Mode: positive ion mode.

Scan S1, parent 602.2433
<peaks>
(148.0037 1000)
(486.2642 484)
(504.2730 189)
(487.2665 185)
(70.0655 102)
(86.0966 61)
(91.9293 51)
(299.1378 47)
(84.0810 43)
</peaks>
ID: taurodeoxycholic acid 3-sulfate, CC(CCC(=O)NCCS(=O)(=O)O)C1CCC2C3CCC4CC(OS(=O)(=O)O)CCC4(C)C3CC(O)C12C or a close isomer (C26H45NO9S2, [M+Na]+). Likely class: Steroids and steroid derivatives. (p = 0.93). tR 3.6 min.
Structure candidates for C26H45NO9S2 [M+Na]+, most likely first: taurodeoxycholic acid 3-sulfate, CC(CCC(=O)NCCS(=O)(=O)O)C1CCC2C3CCC4CC(OS(=O)(=O)O)CCC4(C)C3CC(O)C12C (0.33); Taurochenodeoxycholic acid 3-sulfate, CC(CCC(=O)NCCS(=O)(=O)O)C1CCC2C3C(O)CC4CC(OS(=O)(=O)O)CCC4(C)C3CCC12C (0.08); Taurochenodeoxycholic acid 7-sulfate, CC(CCC(=O)NCCS(=O)(=O)O)C1CCC2C3C(OS(=O)(=O)O)CC4CC(O)CCC4(C)C3CCC12C (0.05); other (0.54)
Assigned peaks: m/z 70.0655 C4H8N+; m/z 84.0810 C5H10N+; m/z 86.0966 C5H12N+; m/z 504.2730 C26H43NNaO5S+ (H2O4S lost)

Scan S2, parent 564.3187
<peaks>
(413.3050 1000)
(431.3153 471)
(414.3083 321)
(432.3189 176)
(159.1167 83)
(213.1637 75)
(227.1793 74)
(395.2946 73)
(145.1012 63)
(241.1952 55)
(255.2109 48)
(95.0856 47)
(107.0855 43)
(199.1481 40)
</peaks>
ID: Ion C27H50NO9S+, likely [M+NH4]+ of C27H46O9S; structure open. Likely class: Steroids and steroid derivatives. (p = 0.98). tR 3.8 min.
Assigned peaks: m/z 95.0856 C7H11+; m/z 107.0855 C8H11+; m/z 145.1012 C11H13+; m/z 159.1167 C12H15+; m/z 199.1481 C15H19+; m/z 213.1637 C16H21+; m/z 227.1793 C17H23+; m/z 241.1952 C18H25+; m/z 255.2109 C19H27+; m/z 395.2946 C24H43O2S+; m/z 413.3050 C24H45O3S+; m/z 431.3153 C24H47O4S+

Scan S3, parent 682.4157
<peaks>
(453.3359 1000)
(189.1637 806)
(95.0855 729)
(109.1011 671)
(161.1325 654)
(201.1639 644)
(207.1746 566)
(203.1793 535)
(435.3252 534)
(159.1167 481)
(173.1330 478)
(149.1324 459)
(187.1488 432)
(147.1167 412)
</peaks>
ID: Ion formula C36H60NO11+; adduct and structure open. (p = 1.00). tR 3.9 min.
Assigned peaks: m/z 95.0855 C7H11+; m/z 109.1011 C8H13+; m/z 147.1167 C11H15+; m/z 149.1324 C11H17+; m/z 159.1167 C12H15+; m/z 161.1325 C12H17+; m/z 173.1330 C13H17+; m/z 187.1488 C14H19+; m/z 189.1637 C14H21+; m/z 201.1639 C15H21+; m/z 203.1793 C15H23+; m/z 207.1746 C14H23O+; m/z 453.3359 C30H45O3+

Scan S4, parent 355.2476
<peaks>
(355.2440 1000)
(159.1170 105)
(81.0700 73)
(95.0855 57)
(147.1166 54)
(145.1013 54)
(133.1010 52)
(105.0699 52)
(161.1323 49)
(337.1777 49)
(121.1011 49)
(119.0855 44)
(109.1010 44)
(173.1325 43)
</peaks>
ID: Level 3: C20H34O5 | [M+H]+ | CC1CCC2(CO)C(C(=O)O)=CCCC2C1(C)CCC(CO)CCO or isomer. Class: Prenol lipids. tR 4.0 min.
Assigned peaks: m/z 81.0700 C6H9+; m/z 95.0855 C7H11+; m/z 105.0699 C8H9+; m/z 109.1010 C8H13+; m/z 119.0855 C9H11+; m/z 133.1010 C10H13+; m/z 145.1013 C11H13+; m/z 147.1166 C11H15+; m/z 159.1170 C12H15+; m/z 161.1323 C12H17+; m/z 173.1325 C13H17+; m/z 355.2440 precursor

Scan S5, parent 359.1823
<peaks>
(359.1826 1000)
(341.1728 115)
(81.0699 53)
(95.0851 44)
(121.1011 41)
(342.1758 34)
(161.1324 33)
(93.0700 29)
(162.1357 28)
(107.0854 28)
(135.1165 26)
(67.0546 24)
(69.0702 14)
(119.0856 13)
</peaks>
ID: Ion C19H28NaO5+, likely [M+Na]+ of C19H28O5; structure open. (p = 0.92). tR 4.3 min.
Assigned peaks: m/z 67.0546 C5H7+; m/z 69.0702 C5H9+; m/z 81.0699 C6H9+; m/z 93.0700 C7H9+; m/z 95.0851 C7H11+; m/z 107.0854 C8H11+; m/z 119.0856 C9H11+; m/z 135.1165 C10H15+; m/z 161.1324 C12H17+; m/z 341.1728 C19H26NaO4+ (H2O lost); m/z 359.1826 precursor

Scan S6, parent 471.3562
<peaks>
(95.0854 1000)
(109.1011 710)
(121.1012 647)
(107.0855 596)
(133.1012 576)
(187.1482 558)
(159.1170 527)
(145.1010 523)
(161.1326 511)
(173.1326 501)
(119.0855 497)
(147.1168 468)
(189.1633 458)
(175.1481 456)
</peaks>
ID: Best formula C29H46N2O3 as [M+H]+; not identified further. tR 4.3 min.
Assigned peaks: m/z 95.0854 C7H11+; m/z 107.0855 C8H11+; m/z 109.1011 C8H13+; m/z 119.0855 C9H11+; m/z 133.1012 C10H13+; m/z 145.1010 C11H13+; m/z 147.1168 C11H15+; m/z 159.1170 C12H15+; m/z 161.1326 C12H17+; m/z 173.1326 C13H17+; m/z 175.1481 C13H19+; m/z 187.1482 C14H19+; m/z 189.1633 C14H21+

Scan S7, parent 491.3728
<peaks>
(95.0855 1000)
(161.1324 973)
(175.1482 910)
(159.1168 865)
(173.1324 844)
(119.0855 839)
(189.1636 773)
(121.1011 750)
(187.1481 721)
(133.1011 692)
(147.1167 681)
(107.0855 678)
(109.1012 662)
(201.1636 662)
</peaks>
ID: Ion formula C30H51O5+; adduct and structure open. Likely class: Prenol lipids. (p = 1.00). tR 4.3 min.
Assigned peaks: m/z 95.0855 C7H11+; m/z 107.0855 C8H11+; m/z 109.1012 C8H13+; m/z 119.0855 C9H11+; m/z 133.1011 C10H13+; m/z 147.1167 C11H15+; m/z 159.1168 C12H15+; m/z 161.1324 C12H17+; m/z 173.1324 C13H17+; m/z 175.1482 C13H19+; m/z 187.1481 C14H19+; m/z 189.1636 C14H21+; m/z 201.1636 C15H21+

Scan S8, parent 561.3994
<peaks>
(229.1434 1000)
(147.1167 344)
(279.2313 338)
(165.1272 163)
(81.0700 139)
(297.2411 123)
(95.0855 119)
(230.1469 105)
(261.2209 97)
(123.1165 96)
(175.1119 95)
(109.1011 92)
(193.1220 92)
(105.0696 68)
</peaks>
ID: Ion C30H57O9+, likely [M+H]+ of C30H56O9; structure open. (p = 0.95). tR 4.7 min.
Assigned peaks: m/z 81.0700 C6H9+; m/z 95.0855 C7H11+; m/z 105.0696 C8H9+; m/z 109.1011 C8H13+; m/z 123.1165 C9H15+; m/z 147.1167 C11H15+; m/z 165.1272 C11H17O+; m/z 175.1119 C12H15O+; m/z 193.1220 C12H17O2+; m/z 229.1434 C12H21O4+; m/z 261.2209 C18H29O+; m/z 279.2313 C18H31O2+; m/z 297.2411 C18H33O3+

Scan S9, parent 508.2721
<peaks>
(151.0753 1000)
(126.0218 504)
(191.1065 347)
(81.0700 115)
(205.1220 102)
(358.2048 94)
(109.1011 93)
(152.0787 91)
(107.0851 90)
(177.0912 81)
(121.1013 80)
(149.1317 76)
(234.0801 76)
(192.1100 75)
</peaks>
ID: Ion C27H42NO6S+, likely [M+H]+ of C27H41NO6S; structure open. Likely class: Prenol lipids. (p = 0.91). tR 4.8 min.
Structure candidates for C27H41NO6S [M+H]+, most likely first: CC(=CCCC1(C)CCc2cc(O)c(C)c(C)c2O1)CCC=C(C)CCC(=O)NCCS(=O)(=O)O (in silico) (0.21); other (0.79)
Assigned peaks: m/z 81.0700 C6H9+; m/z 107.0851 C8H11+; m/z 109.1011 C8H13+; m/z 126.0218 C2H8NO3S+; m/z 149.1317 C11H17+; m/z 151.0753 C9H11O2+; m/z 177.0912 C11H13O2+; m/z 191.1065 C12H15O2+; m/z 205.1220 C13H17O2+; m/z 234.0801 C9H16NO4S+; m/z 358.2048 C18H32NO4S+

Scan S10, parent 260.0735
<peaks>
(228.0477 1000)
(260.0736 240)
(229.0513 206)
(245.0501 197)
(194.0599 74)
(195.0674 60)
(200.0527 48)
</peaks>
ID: Ion C14H14NO2S+, likely [M+H]+ of C14H13NO2S; structure open. (p = 0.89). tR 4.9 min.
Assigned peaks: m/z 194.0599 C13H8NO+ (CH6OS lost); m/z 200.0527 C12H10NS+ (C2H4O2 lost); m/z 228.0477 C13H10NOS+ (CH4O lost); m/z 260.0736 precursor

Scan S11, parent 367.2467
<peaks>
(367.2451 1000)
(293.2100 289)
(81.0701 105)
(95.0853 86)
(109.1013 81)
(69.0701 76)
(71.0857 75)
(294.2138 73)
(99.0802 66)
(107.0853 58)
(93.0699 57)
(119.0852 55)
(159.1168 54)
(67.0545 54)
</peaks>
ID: Best ion formula, uncertain: C21H35O5+. (p = 0.74). tR 4.9 min.
Assigned peaks: m/z 67.0545 C5H7+; m/z 69.0701 C5H9+; m/z 71.0857 C5H11+; m/z 81.0701 C6H9+; m/z 93.0699 C7H9+; m/z 95.0853 C7H11+; m/z 99.0802 C6H11O+; m/z 107.0853 C8H11+; m/z 109.1013 C8H13+; m/z 119.0852 C9H11+; m/z 159.1168 C12H15+; m/z 293.2100 C18H29O3+ (C3H6O2 lost); m/z 367.2451 precursor

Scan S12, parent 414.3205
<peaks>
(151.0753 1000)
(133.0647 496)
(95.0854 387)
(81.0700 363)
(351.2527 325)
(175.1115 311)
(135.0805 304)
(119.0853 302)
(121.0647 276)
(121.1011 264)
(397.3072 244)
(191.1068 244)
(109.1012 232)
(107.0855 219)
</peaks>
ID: Ion formula C23H44NO5+; adduct and structure open. (p = 0.90). tR 5.1 min.
Assigned peaks: m/z 81.0700 C6H9+; m/z 95.0854 C7H11+; m/z 107.0855 C8H11+; m/z 109.1012 C8H13+; m/z 119.0853 C9H11+; m/z 121.0647 C8H9O+; m/z 133.0647 C9H9O+; m/z 135.0805 C9H11O+; m/z 151.0753 C9H11O2+; m/z 175.1115 C12H15O+; m/z 191.1068 C12H15O2+; m/z 351.2527 C21H35O4+ (C2H9NO lost)

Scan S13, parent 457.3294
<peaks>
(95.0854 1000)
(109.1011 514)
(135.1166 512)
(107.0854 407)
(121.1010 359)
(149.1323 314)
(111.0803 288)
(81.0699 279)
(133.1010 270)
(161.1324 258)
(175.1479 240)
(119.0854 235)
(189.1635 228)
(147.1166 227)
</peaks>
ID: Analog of 2a-Acetoxy-3,22-stictandione (CC(=O)OC1CC2(C)C(CCC3(C)C2CCC2C4(C)CCC(C)(C)C(=O)C4CCC23C)C(C)(C)C1=O); mass difference -42.0470, -C3H6. 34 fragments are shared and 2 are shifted. That gives C29H44O4 ([M+H]+). Treat the relationship as a lead only. tR 5.1 min.
Assigned peaks: m/z 81.0699 C6H9+; m/z 95.0854 C7H11+; m/z 107.0854 C8H11+; m/z 109.1011 C8H13+; m/z 111.0803 C7H11O+; m/z 119.0854 C9H11+; m/z 133.1010 C10H13+; m/z 135.1166 C10H15+; m/z 147.1166 C11H15+; m/z 149.1323 C11H17+; m/z 161.1324 C12H17+; m/z 175.1479 C13H19+; m/z 189.1635 C14H21+

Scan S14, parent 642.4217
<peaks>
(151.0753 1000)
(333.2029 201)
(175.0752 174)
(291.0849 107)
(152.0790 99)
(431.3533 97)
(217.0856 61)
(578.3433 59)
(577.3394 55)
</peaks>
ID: Ion C34H60NO10+, likely [M+NH4]+ of C34H56O10; structure open. Likely class: Prenol lipids. (p = 0.92). tR 5.1 min.
Assigned peaks: m/z 151.0753 C9H11O2+; m/z 175.0752 C11H11O2+; m/z 217.0856 C13H13O3+; m/z 291.0849 C15H15O6+; m/z 431.3533 C28H47O3+

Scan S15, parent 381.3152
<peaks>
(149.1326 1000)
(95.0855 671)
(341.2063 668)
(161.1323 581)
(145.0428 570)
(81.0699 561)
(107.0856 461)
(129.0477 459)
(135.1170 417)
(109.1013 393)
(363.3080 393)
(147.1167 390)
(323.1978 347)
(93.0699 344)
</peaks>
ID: Ion formula C27H41O+; adduct and structure open. (p = 0.99). tR 5.2 min.
Assigned peaks: m/z 81.0699 C6H9+; m/z 93.0699 C7H9+; m/z 95.0855 C7H11+; m/z 107.0856 C8H11+; m/z 109.1013 C8H13+; m/z 135.1170 C10H15+; m/z 147.1167 C11H15+; m/z 149.1326 C11H17+; m/z 161.1323 C12H17+

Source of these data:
Source: Mus musculus
Acquired on: Q Exactive
Study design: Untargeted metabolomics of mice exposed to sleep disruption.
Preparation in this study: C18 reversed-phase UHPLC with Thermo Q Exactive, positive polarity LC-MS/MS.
This injection: treatment: sleep disruption (group not specified); strain: C57BL/6N; method: C18 reversed-phase UHPLC, positive mode, Q Exactive
Study: ONR MouseStudy
